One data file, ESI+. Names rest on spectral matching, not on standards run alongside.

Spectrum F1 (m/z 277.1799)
**small (0-5%)** 126.0616,238.0502,263.2093,271.1188,277.1810 [C17H25O3+ precursor]
**medium (5-30%)** 147.0453
**large (30-100%)** 179.1070 [C11H15O2+ (C6H10O lost)],235.1696 [C15H23O2+ (C2H2O lost)]
ID: Composition C17H25O3+; not identified further. (p = 0.95). Observed at 602 s.

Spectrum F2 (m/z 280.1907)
**small (0-5%)** 137.0600,163.0756 [C10H11O2+],263.1837
**medium (5-30%)** 97.1015 [C7H13+],106.0654 [C7H8N+],121.0650 [C8H9O+],134.0603 [C8H8NO+],149.0235 [C8H5O3+],151.0756 [C9H11O2+],167.0899,180.1022 [C10H14NO2+]
**large (30-100%)** 149.0600 [C9H9O2+],166.0865 [C9H12NO2+],262.1805 [C16H24NO2+ (H2O lost)]
ID: Likely formula C16H25NO3 ([M+H]+, ion C16H26NO3+). (p = 0.99). Observed at 445 s.
Structure candidates for C16H25NO3 [M+H]+, most likely first: COc1cc(C(O)CNCC2CCCCC2)ccc1O (in silico), p=0.10; something else, p=0.90

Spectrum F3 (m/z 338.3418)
**medium (5-30%)** 79.0550 [C6H7+],85.1020 [C6H13+],86.0609 [C4H8NO+],93.0707 [C7H9+],114.0916 [C6H12NO+],123.1180,125.0963 [C8H13O+],128.1080 [C7H14NO+],149.1326 [C11H17+],153.1285
**large (30-100%)** 81.0707 [C6H9+],83.0863 [C6H11+],95.0858 [C7H11+],97.0651 [C6H9O+],97.1015 [C7H13+],100.0760 [C5H10NO+],107.0858 [C8H11+],109.1015 [C8H13+],111.0808 [C7H11O+],111.1171 [C8H15+],121.1014 [C9H13+],135.1170 [C10H15+]
ID: Composition C22H44NO+; not identified further. Likely class: Fatty Acyls. Possibly formed in the source. (p = 1.00). Observed at 649 s.

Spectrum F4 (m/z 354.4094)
**medium (5-30%)** 90.9773,176.8721,178.7963,282.7436
**large (30-100%)** 242.2844 [C16H36N+],354.4103 [C24H52N+ precursor]
ID: Composition C24H52N+; not identified further. (p = 1.00). Observed at 641 s.

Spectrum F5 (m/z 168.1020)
**medium (5-30%)** 95.0494 [C6H7O+ (C3H7NO lost)],136.0522 [C8H8O2+•],137.0610,151.0757 [C9H11O2+ (NH3 lost)]
**large (30-100%)** 91.0551 [C7H7+ benzyl/tropylium],119.0494 [C8H7O+ (CH7NO lost)]
ID: [M+H]+ of 3-methoxytyramine (C9H13NO2); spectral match. COc1cc(CCN)ccc1O. (Benzenoids / Phenols). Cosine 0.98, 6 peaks. Observed at 243 s.

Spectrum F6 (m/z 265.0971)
**small (0-5%)** 92.0498,133.0478,172.0396 [C10H6NO2+ (C6H7N lost)],248.0903
**medium (5-30%)** 133.0526,134.0603 [C8H8NO+]
**large (30-100%)** 120.0447 [C7H6NO+],132.0447 [C8H6NO+],162.0552 [C9H8NO2+],247.0869 [C16H11N2O+ (H2O lost)]
ID: Likely formula C16H12N2O2 ([M+H]+, ion C16H13N2O2+). (p = 0.97). Observed at 318 s.
Structure candidates for C16H12N2O2 [M+H]+, most likely first: 2-(3-oxo-1,2-dihydroindol-2-yl)-1,2-dihydroindol-3-one, O=C1c2ccccc2NC1C1Nc2ccccc2C1=O, p=0.11; 1-(3-oxo-1,2-dihydroindol-2-yl)-2H-indol-3-one, O=C1CN(C2Nc3ccccc3C2=O)c2ccccc21, p=0.03; something else, p=0.86

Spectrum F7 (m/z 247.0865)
**small (0-5%)** 65.9248,66.0410,88.1082,135.8554,217.8172,218.0859,220.0773
**medium (5-30%)** 130.0291,219.0920 [C15H11N2+ (CO lost)]
**large (30-100%)** 247.0869 [C16H11N2O+ precursor]
ID: Composition C16H11N2O+; not identified further. This ion alone may not settle the call. (p = 0.97). Observed at 318 s.

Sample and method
Instrument: Thermo Fusion
Run type: standard
Material: metabolite standards
Study: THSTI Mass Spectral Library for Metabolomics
Keywords: metabolomics, standards
